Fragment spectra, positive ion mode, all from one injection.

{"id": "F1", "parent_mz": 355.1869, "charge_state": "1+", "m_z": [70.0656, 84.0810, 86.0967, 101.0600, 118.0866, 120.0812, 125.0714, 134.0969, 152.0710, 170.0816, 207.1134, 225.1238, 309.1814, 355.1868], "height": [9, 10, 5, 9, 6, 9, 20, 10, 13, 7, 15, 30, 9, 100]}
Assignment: Formula only (level 4): C17H26N2O6, [M+H]+.
Annotated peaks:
m/z 70.0656 C4H8N+
m/z 84.0810 C5H10N+
m/z 86.0967 C5H12N+
m/z 101.0600 C5H9O2+
m/z 118.0866 C5H12NO2+
m/z 120.0812 C8H10N+
m/z 125.0714 C6H9N2O+
m/z 134.0969 C9H12N+
m/z 152.0710 C8H10NO2+
m/z 170.0816 C8H12NO3+
m/z 207.1134 C11H15N2O2+
m/z 225.1238 C11H17N2O3+
m/z 309.1814 C16H25N2O4+ loss of CH2O2
m/z 355.1868 C17H27N2O6+ precursor

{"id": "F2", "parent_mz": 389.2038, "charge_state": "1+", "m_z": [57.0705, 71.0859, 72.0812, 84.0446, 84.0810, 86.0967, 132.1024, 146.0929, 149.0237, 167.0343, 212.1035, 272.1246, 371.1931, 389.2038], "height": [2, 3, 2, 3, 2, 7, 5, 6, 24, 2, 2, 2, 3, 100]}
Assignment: Likely formula C16H28N4O7 ([M+H]+, ion C16H29N4O7+). Confidence 0.97.
Annotated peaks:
m/z 57.0705 C4H9+
m/z 71.0859 C5H11+
m/z 72.0812 C4H10N+
m/z 84.0446 C4H6NO+
m/z 84.0810 C5H10N+
m/z 86.0967 C5H12N+
m/z 132.1024 C6H14NO2+
m/z 146.0929 C5H12N3O2+
m/z 149.0237 C8H5O3+
m/z 167.0343 C8H7O4+
m/z 212.1035 C9H14N3O3+
m/z 272.1246 C11H18N3O5+
m/z 371.1931 C16H27N4O6+ loss of H2O
m/z 389.2038 C16H29N4O7+ precursor

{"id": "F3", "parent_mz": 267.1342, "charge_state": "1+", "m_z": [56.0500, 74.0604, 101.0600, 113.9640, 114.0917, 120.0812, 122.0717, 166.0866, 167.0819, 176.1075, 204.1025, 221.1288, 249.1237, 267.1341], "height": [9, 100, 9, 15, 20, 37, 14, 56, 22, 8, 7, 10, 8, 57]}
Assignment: Formula C13H18N2O4, ion [M+H]+. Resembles H-Thr-Phe-OH (c1ccccc1CC(NC(=O)C(N)C(C)O)C(=O)O) but not peak for peak; possibly an isomer. (Organic acids and derivatives > Carboxylic acids and derivatives).
Annotated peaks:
m/z 56.0500 C3H6N+
m/z 74.0604 C3H8NO+
m/z 120.0812 C8H10N+
m/z 166.0866 C9H12NO2+
m/z 176.1075 C11H14NO+ loss of C2H5NO3
m/z 221.1288 C12H17N2O2+ loss of CH2O2
m/z 249.1237 C13H17N2O3+ loss of H2O
m/z 267.1341 C13H19N2O4+ precursor

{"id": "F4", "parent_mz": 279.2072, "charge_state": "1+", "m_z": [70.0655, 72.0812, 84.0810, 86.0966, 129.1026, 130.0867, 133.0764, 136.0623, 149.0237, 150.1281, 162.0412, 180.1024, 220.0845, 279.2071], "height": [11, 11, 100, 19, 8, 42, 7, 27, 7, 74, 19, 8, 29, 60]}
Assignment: Ion formula C16H27N2O2+; adduct and structure open. Class: Carboxylic acids and derivatives. Confidence 0.99.
Annotated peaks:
m/z 70.0655 C4H8N+
m/z 72.0812 C4H10N+
m/z 84.0810 C5H10N+
m/z 86.0966 C5H12N+
m/z 129.1026 C6H13N2O+
m/z 130.0867 C6H12NO2+
m/z 133.0764 C8H9N2+
m/z 150.1281 C10H16N+
m/z 180.1024 C10H14NO2+ loss of C6H13N
m/z 279.2071 C16H27N2O2+ precursor

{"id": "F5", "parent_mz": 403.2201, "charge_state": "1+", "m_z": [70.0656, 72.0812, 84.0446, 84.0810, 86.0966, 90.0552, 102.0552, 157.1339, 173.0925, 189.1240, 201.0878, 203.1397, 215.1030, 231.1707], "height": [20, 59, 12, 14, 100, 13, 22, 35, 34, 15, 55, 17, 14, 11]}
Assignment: Likely formula C17H30N4O7 ([M+H]+, ion C17H31N4O7+). Confidence 0.96.
Annotated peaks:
m/z 70.0656 C4H8N+
m/z 72.0812 C4H10N+
m/z 84.0446 C4H6NO+
m/z 84.0810 C5H10N+
m/z 86.0966 C5H12N+
m/z 90.0552 C3H8NO2+
m/z 102.0552 C4H8NO2+
m/z 157.1339 C8H17N2O+
m/z 173.0925 C7H13N2O3+
m/z 189.1240 C8H17N2O3+
m/z 201.0878 C8H13N2O4+
m/z 203.1397 C9H19N2O3+
m/z 215.1030 C9H15N2O4+
m/z 231.1707 C11H23N2O3+

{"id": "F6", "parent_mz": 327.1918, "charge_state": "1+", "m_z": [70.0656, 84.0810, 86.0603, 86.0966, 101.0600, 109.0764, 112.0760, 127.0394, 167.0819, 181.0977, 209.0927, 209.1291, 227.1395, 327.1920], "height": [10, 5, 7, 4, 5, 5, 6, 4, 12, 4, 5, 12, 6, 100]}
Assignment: Likely formula C16H26N2O5 ([M+H]+, ion C16H27N2O5+). Confidence 0.81.
Candidates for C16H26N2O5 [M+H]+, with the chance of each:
CC(C)(C)OC(=O)N1CCCC(C(=O)N2CCCC2C(=O)O)C1, p=0.43
something else, p=0.57
Annotated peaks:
m/z 70.0656 C4H8N+
m/z 84.0810 C5H10N+
m/z 86.0603 C4H8NO+
m/z 86.0966 C5H12N+
m/z 101.0600 C5H9O2+
m/z 109.0764 C6H9N2+
m/z 112.0760 C6H10NO+
m/z 127.0394 C6H7O3+
m/z 167.0819 C8H11N2O2+
m/z 181.0977 C9H13N2O2+
m/z 209.0927 C10H13N2O3+
m/z 209.1291 C11H17N2O2+
m/z 227.1395 C11H19N2O3+
m/z 327.1920 C16H27N2O5+ precursor

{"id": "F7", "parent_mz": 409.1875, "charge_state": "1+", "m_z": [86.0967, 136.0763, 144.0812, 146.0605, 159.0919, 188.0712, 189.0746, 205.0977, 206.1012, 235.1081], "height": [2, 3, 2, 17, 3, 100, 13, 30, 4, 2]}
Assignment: Ion formula C22H25N4O4+; adduct and structure open. Class: Indoles and derivatives. Confidence 0.99.
Candidates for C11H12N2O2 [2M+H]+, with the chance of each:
Tryptophan, NC(Cc1c[nH]c2ccccc12)C(=O)O, p=0.30
something else, p=0.70
Annotated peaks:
m/z 146.0605 C9H8NO+
m/z 188.0712 C11H10NO2+
m/z 205.0977 C11H13N2O2+

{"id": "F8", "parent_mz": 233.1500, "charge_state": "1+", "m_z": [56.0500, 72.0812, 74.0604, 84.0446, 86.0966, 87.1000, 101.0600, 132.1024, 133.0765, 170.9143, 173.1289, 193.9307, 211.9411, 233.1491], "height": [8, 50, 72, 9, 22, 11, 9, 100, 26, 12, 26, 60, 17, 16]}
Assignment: Likely formula C10H20N2O4 ([M+H]+, ion C10H21N2O4+). Class: Carboxylic acids and derivatives. Confidence 0.96.
Candidates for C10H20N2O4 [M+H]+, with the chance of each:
COC(=O)C(NC(=O)C(N)C(C)O)C(C)C (in silico), p=0.23
something else, p=0.77
Annotated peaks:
m/z 56.0500 C3H6N+
m/z 72.0812 C4H10N+
m/z 74.0604 C3H8NO+
m/z 84.0446 C4H6NO+
m/z 86.0966 C5H12N+
m/z 101.0600 C5H9O2+
m/z 132.1024 C6H14NO2+
m/z 133.0765 C8H9N2+
m/z 173.1289 C8H17N2O2+ loss of C2H4O2
m/z 233.1491 C10H21N2O4+ precursor

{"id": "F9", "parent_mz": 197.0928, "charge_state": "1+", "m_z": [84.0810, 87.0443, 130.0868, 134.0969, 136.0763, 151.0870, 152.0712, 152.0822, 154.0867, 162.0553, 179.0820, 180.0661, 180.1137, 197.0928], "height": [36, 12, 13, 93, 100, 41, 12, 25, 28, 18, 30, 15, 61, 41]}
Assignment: Ion formula C9H13N2O3+; adduct and structure open. Confidence 0.93.
Annotated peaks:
m/z 84.0810 C5H10N+
m/z 87.0443 C4H7O2+
m/z 130.0868 C6H12NO2+ loss of C3HNO
m/z 136.0763 C8H10NO+ loss of CH3NO2
m/z 151.0870 C8H11N2O+ loss of CH2O2
m/z 152.0712 C8H10NO2+ loss of CH3NO
m/z 154.0867 C8H12NO2+ loss of HNCO
m/z 162.0553 C9H8NO2+ loss of H2O + NH3
m/z 179.0820 C9H11N2O2+ loss of H2O
m/z 180.0661 C9H10NO3+ loss of NH3
m/z 197.0928 C9H13N2O3+ precursor

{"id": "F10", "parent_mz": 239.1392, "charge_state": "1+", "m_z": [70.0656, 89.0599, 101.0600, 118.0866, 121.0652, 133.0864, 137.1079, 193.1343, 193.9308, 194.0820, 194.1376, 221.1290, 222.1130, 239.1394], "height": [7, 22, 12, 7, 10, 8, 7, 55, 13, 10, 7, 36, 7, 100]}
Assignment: Ion formula C12H19N2O3+; adduct and structure open. Confidence 0.99.
Annotated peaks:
m/z 70.0656 C4H8N+
m/z 101.0600 C5H9O2+
m/z 118.0866 C5H12NO2+
m/z 121.0652 C8H9O+
m/z 137.1079 C8H13N2+
m/z 193.1343 C11H17N2O+ loss of CH2O2
m/z 194.0820 C10H12NO3+ loss of C2H7N
m/z 221.1290 C12H17N2O2+ loss of H2O
m/z 222.1130 C12H16NO3+ loss of NH3
m/z 239.1394 C12H19N2O3+ precursor

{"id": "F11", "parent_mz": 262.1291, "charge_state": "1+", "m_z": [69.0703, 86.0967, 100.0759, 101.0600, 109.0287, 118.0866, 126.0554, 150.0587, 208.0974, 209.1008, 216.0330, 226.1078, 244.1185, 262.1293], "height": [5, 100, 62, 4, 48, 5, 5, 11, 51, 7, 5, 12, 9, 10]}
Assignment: Likely formula C11H19NO6 ([M+H]+, ion C11H20NO6+). Confidence 0.97.
Candidates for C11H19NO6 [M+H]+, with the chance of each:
CC(O)(CC(=O)O)CC(=O)NCCCCC(=O)O (in silico), p=0.14
something else, p=0.86
Annotated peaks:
m/z 69.0703 C5H9+
m/z 86.0967 C5H12N+
m/z 100.0759 C5H10NO+
m/z 101.0600 C5H9O2+
m/z 109.0287 C6H5O2+
m/z 118.0866 C5H12NO2+
m/z 126.0554 C6H8NO2+
m/z 208.0974 C11H14NO3+ loss of 3 H2O
m/z 226.1078 C11H16NO4+ loss of 2 H2O
m/z 244.1185 C11H18NO5+ loss of H2O
m/z 262.1293 C11H20NO6+ precursor

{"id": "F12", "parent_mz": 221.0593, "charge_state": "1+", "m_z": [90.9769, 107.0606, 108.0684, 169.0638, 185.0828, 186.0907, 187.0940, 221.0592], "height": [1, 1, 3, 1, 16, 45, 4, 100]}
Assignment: Likely formula C10H9ClN4 ([M+H]+, ion C10H10ClN4+). Confidence 0.98.
Candidates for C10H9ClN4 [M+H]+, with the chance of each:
4-N-(6-chloropyridazin-3-yl)benzene-1,4-diamine, Nc1ccc(Nc2ccc(Cl)nn2)cc1, p=0.29
4-N-(5-chloropyrimidin-2-yl)benzene-1,4-diamine, Nc1ccc(Nc2ncc(Cl)cn2)cc1, p=0.04
Nc1ccc(Nc2nccc(Cl)n2)cc1 (in silico), p=0.03
something else, p=0.64
Annotated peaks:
m/z 185.0828 C10H9N4+ loss of HCl
m/z 186.0907 C10H10N4+•
m/z 221.0592 C10H10ClN4+ precursor

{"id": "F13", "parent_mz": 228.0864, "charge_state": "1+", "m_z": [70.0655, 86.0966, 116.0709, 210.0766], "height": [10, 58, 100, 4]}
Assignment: Likely formula C10H13NO5 ([M+H]+, ion C10H14NO5+). Class: Carboxylic acids and derivatives. Confidence 0.98.
Annotated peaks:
m/z 70.0655 C4H8N+
m/z 116.0709 C5H10NO2+
m/z 210.0766 C10H12NO4+ loss of H2O

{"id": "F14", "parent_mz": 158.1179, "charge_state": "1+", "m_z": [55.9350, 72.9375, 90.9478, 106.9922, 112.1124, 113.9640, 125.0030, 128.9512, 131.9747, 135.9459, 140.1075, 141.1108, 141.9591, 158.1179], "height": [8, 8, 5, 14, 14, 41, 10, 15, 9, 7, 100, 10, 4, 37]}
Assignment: Ion formula C8H16NO2+; adduct and structure open. Confidence 1.00.
Annotated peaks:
m/z 112.1124 C7H14N+ loss of CH2O2
m/z 140.1075 C8H14NO+ loss of H2O
m/z 158.1179 C8H16NO2+ precursor

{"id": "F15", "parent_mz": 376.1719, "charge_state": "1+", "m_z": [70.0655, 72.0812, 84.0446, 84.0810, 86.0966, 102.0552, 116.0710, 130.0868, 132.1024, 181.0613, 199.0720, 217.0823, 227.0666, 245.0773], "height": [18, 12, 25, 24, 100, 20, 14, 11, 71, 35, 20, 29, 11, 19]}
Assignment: Likely formula C15H25N3O8 ([M+H]+, ion C15H26N3O8+). Class: Polypeptides. Confidence 0.99.
Candidates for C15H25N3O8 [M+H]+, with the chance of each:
Glu-Asp-Ile, CCC(C)C(NC(=O)C(CC(=O)O)NC(=O)C(N)CCC(=O)O)C(=O)O, p=0.06
Glu-Asp-Leu, CC(C)CC(NC(=O)C(CC(=O)O)NC(=O)C(N)CCC(=O)O)C(=O)O, p=0.04
something else, p=0.90
Annotated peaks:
m/z 70.0655 C4H8N+
m/z 72.0812 C4H10N+
m/z 84.0446 C4H6NO+
m/z 84.0810 C5H10N+
m/z 86.0966 C5H12N+
m/z 102.0552 C4H8NO2+
m/z 116.0710 C5H10NO2+
m/z 130.0868 C6H12NO2+
m/z 132.1024 C6H14NO2+
m/z 181.0613 C8H9N2O3+
m/z 199.0720 C8H11N2O4+
m/z 217.0823 C8H13N2O5+
m/z 227.0666 C9H11N2O5+
m/z 245.0773 C9H13N2O6+

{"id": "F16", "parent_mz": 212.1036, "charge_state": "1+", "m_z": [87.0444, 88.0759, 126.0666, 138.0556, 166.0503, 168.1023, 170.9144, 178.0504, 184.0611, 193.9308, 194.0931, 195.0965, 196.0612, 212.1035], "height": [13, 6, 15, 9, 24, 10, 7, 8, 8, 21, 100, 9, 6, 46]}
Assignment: Likely formula C9H13N3O3 ([M+H]+, ion C9H14N3O3+). Confidence 0.84.
Annotated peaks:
m/z 87.0444 C4H7O2+
m/z 88.0759 C4H10NO+
m/z 126.0666 C5H8N3O+ loss of C4H6O2
m/z 138.0556 C7H8NO2+ loss of C2H6N2O
m/z 166.0503 C8H8NO3+ loss of CH6N2
m/z 194.0931 C9H12N3O2+ loss of H2O
m/z 212.1035 C9H14N3O3+ precursor

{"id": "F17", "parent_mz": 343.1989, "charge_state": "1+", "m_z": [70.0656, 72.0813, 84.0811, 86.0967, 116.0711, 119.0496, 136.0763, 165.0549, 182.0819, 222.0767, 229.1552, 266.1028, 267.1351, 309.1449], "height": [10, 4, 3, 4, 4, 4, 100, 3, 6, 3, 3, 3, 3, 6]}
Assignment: Likely formula C15H26N4O5 ([M+H]+, ion C15H27N4O5+). Confidence 0.96.
Annotated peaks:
m/z 70.0656 C4H8N+
m/z 116.0711 C5H10NO2+
m/z 136.0763 C8H10NO+
m/z 182.0819 C9H12NO3+

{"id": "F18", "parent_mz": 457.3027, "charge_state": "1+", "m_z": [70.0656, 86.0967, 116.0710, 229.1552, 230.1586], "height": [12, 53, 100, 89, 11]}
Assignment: Ion formula C22H41N4O6+; adduct and structure open. Class: Carboxylic acids and derivatives. Confidence 0.98.
Annotated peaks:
m/z 70.0656 C4H8N+
m/z 86.0967 C5H12N+
m/z 116.0710 C5H10NO2+
m/z 229.1552 C11H21N2O3+

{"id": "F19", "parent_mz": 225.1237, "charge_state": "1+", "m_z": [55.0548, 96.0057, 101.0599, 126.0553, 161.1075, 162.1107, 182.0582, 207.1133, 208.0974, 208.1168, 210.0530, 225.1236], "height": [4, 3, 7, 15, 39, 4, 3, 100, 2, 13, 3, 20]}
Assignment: Likely formula C11H16N2O3 ([M+H]+, ion C11H17N2O3+). Confidence 0.95.
Annotated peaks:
m/z 55.0548 C4H7+
m/z 101.0599 C5H9O2+
m/z 126.0553 C6H8NO2+ loss of C5H9NO
m/z 161.1075 C10H13N2+ loss of CH2O2 + H2O
m/z 207.1133 C11H15N2O2+ loss of H2O
m/z 225.1236 C11H17N2O3+ precursor

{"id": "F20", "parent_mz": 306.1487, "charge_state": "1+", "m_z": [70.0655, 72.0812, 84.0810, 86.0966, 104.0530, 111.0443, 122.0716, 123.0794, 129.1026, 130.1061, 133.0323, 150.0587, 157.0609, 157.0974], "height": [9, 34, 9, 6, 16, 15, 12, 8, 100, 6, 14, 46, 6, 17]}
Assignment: Ion formula C12H24N3O4S+; adduct and structure open. Class: Carboxylic acids and derivatives. Confidence 1.00.
Annotated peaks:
m/z 70.0655 C4H8N+
m/z 72.0812 C4H10N+
m/z 84.0810 C5H10N+
m/z 86.0966 C5H12N+
m/z 104.0530 C4H10NS+
m/z 111.0443 C6H7O2+
m/z 122.0716 C6H8N3+
m/z 129.1026 C6H13N2O+
m/z 133.0323 C5H9O2S+
m/z 150.0587 C5H12NO2S+
m/z 157.0609 C6H9N2O3+
m/z 157.0974 C7H13N2O2+

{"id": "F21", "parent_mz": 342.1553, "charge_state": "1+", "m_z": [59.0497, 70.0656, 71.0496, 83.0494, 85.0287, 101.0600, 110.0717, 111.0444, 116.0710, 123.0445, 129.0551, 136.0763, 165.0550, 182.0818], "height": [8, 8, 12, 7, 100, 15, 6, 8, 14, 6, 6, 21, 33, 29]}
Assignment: Ion formula C16H24NO7+; adduct and structure open. Confidence 0.97.
Annotated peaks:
m/z 59.0497 C3H7O+
m/z 70.0656 C4H8N+
m/z 71.0496 C4H7O+
m/z 83.0494 C5H7O+
m/z 85.0287 C4H5O2+
m/z 101.0600 C5H9O2+
m/z 111.0444 C6H7O2+
m/z 116.0710 C5H10NO2+
m/z 123.0445 C7H7O2+
m/z 129.0551 C6H9O3+
m/z 136.0763 C8H10NO+
m/z 165.0550 C9H9O3+
m/z 182.0818 C9H12NO3+

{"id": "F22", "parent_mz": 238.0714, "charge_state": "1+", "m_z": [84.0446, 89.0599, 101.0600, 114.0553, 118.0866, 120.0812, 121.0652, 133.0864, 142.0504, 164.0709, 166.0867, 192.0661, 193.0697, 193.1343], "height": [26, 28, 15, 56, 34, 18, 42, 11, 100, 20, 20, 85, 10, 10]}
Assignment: Ion formula C11H12NO5+; adduct and structure open. Class: Carboxylic acids and derivatives. Confidence 0.99.
Annotated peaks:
m/z 84.0446 C4H6NO+
m/z 101.0600 C5H9O2+
m/z 114.0553 C5H8NO2+
m/z 120.0812 C8H10N+
m/z 121.0652 C8H9O+
m/z 142.0504 C6H8NO3+ loss of C5H4O2
m/z 164.0709 C9H10NO2+ loss of C2H2O3
m/z 166.0867 C9H12NO2+ loss of C2O3
m/z 192.0661 C10H10NO3+ loss of CH2O2

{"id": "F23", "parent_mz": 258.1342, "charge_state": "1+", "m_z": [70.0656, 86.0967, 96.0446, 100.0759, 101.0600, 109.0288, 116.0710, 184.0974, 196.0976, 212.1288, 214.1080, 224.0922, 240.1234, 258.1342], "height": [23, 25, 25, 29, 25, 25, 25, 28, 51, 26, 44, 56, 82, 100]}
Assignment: Likely formula C12H19NO5 ([M+H]+, ion C12H20NO5+). Confidence 0.95.
Annotated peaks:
m/z 70.0656 C4H8N+
m/z 86.0967 C5H12N+
m/z 96.0446 C5H6NO+
m/z 100.0759 C5H10NO+
m/z 101.0600 C5H9O2+
m/z 109.0288 C6H5O2+
m/z 116.0710 C5H10NO2+
m/z 184.0974 C9H14NO3+ loss of C3H6O2
m/z 196.0976 C10H14NO3+ loss of C2H6O2
m/z 212.1288 C11H18NO3+ loss of CH2O2
m/z 214.1080 C10H16NO4+ loss of C2H4O
m/z 224.0922 C11H14NO4+ loss of CH6O
m/z 240.1234 C12H18NO4+ loss of H2O
m/z 258.1342 C12H20NO5+ precursor

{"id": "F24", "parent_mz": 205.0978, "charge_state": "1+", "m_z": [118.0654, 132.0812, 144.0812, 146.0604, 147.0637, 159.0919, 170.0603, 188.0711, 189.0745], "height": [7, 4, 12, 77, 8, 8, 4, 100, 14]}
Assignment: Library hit: Tryptophan; C11H12N2O2; [M+H]+; NC(Cc1c[nH]c2ccccc12)C(=O)O. Ambiguous: O=C(O)CNCc1c[nH]c2ccccc12 fits too. (Organoheterocyclic compounds > Indoles and derivatives).
Annotated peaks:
m/z 118.0654 C8H8N+ loss of C3H5NO2
m/z 132.0812 C9H10N+ loss of C2H3NO2
m/z 144.0812 C10H10N+ loss of CH3NO2
m/z 146.0604 C9H8NO+ loss of C2H5NO
m/z 159.0919 C10H11N2+ loss of CH2O2
m/z 170.0603 C11H8NO+ loss of H2O + NH3
m/z 188.0711 C11H10NO2+ loss of NH3

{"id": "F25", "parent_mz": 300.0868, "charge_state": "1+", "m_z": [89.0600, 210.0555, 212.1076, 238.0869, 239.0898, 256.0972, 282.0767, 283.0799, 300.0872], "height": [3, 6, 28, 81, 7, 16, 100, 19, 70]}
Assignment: Likely formula C16H13NO5 ([M+H]+, ion C16H14NO5+). Confidence 0.91.
Annotated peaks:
m/z 210.0555 C13H8NO2+ loss of C3H6O3
m/z 212.1076 C14H14NO+ loss of C2O4
m/z 238.0869 C15H12NO2+ loss of CH2O3
m/z 256.0972 C15H14NO3+ loss of CO2
m/z 282.0767 C16H12NO4+ loss of H2O
m/z 300.0872 C16H14NO5+ precursor

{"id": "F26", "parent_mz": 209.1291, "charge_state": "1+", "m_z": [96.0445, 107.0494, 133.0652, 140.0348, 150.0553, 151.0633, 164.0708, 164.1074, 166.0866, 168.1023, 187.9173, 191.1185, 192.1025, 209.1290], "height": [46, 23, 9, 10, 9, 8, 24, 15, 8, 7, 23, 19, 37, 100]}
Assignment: Ion formula C11H17N2O2+; adduct and structure open. Confidence 0.90.
Annotated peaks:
m/z 96.0445 C5H6NO+
m/z 107.0494 C7H7O+
m/z 133.0652 C9H9O+ loss of C2H8N2O
m/z 150.0553 C8H8NO2+ loss of C3H9N
m/z 151.0633 C8H9NO2+•
m/z 164.0708 C9H10NO2+ loss of C2H7N
m/z 164.1074 C10H14NO+ loss of CH3NO
m/z 166.0866 C9H12NO2+ loss of C2H5N
m/z 168.1023 C9H14NO2+ loss of C2H3N
m/z 191.1185 C11H15N2O+ loss of H2O
m/z 192.1025 C11H14NO2+ loss of NH3
m/z 209.1290 C11H17N2O2+ precursor

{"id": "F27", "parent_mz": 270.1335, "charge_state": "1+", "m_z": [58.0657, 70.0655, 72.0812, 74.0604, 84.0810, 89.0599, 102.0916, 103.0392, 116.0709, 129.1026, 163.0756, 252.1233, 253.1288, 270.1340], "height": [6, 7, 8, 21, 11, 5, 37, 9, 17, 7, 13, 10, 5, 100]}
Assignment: Likely formula C13H19NO5 ([M+H]+, ion C13H20NO5+). Confidence 0.81.
Annotated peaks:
m/z 58.0657 C3H8N+
m/z 70.0655 C4H8N+
m/z 72.0812 C4H10N+
m/z 74.0604 C3H8NO+
m/z 84.0810 C5H10N+
m/z 89.0599 C4H9O2+
m/z 102.0916 C5H12NO+
m/z 103.0392 C4H7O3+
m/z 116.0709 C5H10NO2+
m/z 163.0756 C10H11O2+
m/z 252.1233 C13H18NO4+ loss of H2O
m/z 270.1340 C13H20NO5+ precursor

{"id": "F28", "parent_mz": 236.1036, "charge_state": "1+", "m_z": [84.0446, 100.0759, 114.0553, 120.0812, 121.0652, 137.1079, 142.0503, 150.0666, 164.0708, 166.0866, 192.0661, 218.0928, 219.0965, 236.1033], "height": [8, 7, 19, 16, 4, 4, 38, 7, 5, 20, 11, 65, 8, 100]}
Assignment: Likely formula C11H13N3O3 ([M+H]+, ion C11H14N3O3+). Confidence 0.74.
Candidates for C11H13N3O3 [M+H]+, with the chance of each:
4-[(2-oxo-1,3-dihydrobenzimidazol-5-yl)amino]butanoic acid, O=C(O)CCCNc1ccc2[nH]c(=O)[nH]c2c1, p=0.17
something else, p=0.83
Annotated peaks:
m/z 84.0446 C4H6NO+
m/z 100.0759 C5H10NO+
m/z 114.0553 C5H8NO2+
m/z 120.0812 C8H10N+
m/z 121.0652 C8H9O+
m/z 137.1079 C8H13N2+ loss of C3HNO3
m/z 142.0503 C6H8NO3+ loss of C5H6N2
m/z 150.0666 C7H8N3O+ loss of C4H6O2
m/z 164.0708 C9H10NO2+ loss of C2H4N2O
m/z 166.0866 C9H12NO2+ loss of C2H2N2O
m/z 192.0661 C10H10NO3+ loss of CH4N2
m/z 218.0928 C11H12N3O2+ loss of H2O
m/z 236.1033 C11H14N3O3+ precursor

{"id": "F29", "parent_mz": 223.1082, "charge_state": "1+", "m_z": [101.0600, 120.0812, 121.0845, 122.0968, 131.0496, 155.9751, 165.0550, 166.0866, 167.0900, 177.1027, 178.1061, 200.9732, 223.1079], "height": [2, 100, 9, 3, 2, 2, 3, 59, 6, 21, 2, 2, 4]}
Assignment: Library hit: Glycyl-L-phenylalanine; C11H14N2O3; [M+H]+; NCC(=O)NC(Cc1ccccc1)C(=O)O. Class: Organic acids and derivatives > Carboxylic acids and derivatives.
Annotated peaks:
m/z 120.0812 C8H10N+ phenylalanine immonium
m/z 131.0496 C9H7O+ loss of C2H8N2O2
m/z 165.0550 C9H9O3+ loss of C2H6N2
m/z 166.0866 C9H12NO2+ from *NC(Cc1ccccc1)C(=O)O
m/z 177.1027 C10H13N2O+ loss of CH2O2
m/z 223.1079 C11H15N2O3+ precursor

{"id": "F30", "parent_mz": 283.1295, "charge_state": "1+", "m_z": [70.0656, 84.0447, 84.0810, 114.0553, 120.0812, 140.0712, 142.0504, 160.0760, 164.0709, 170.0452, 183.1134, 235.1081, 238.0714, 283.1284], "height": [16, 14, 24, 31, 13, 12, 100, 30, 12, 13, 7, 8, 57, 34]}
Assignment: Ion formula C13H19N2O5+; adduct and structure open. Confidence 0.92.
Annotated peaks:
m/z 70.0656 C4H8N+
m/z 84.0447 C4H6NO+
m/z 84.0810 C5H10N+
m/z 114.0553 C5H8NO2+
m/z 120.0812 C8H10N+
m/z 140.0712 C7H10NO2+
m/z 142.0504 C6H8NO3+
m/z 160.0760 C10H10NO+
m/z 164.0709 C9H10NO2+
m/z 170.0452 C7H8NO4+
m/z 183.1134 C9H15N2O2+
m/z 235.1081 C12H15N2O3+ loss of CH4O2
m/z 238.0714 C11H12NO5+ loss of C2H7N
m/z 283.1284 C13H19N2O5+ precursor
